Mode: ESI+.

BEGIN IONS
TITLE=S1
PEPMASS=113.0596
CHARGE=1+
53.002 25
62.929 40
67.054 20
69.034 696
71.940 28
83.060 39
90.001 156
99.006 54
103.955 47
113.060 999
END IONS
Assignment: Composition C6H9O2+; not identified further. Estimated probability 0.96. Eluted at 2.9 min.
Peak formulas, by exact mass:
69.034 C4H5O+ (loss of C2H4O)
113.060 C6H9O2+ (precursor)
Ranked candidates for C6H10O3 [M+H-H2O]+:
(Hydroxyethyl)methacrylate, C=C(C)C(=O)OCCO (34%)
2-hydroxyethyl but-2-enoate, CC=CC(=O)OCCO (4%)
none of these (62%)

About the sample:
Instrument: Q Exactive
Run details: run type: blank; method: Q Exactive, positive mode, ddMS2
Title: Mice GIMap Oesophagus Positive
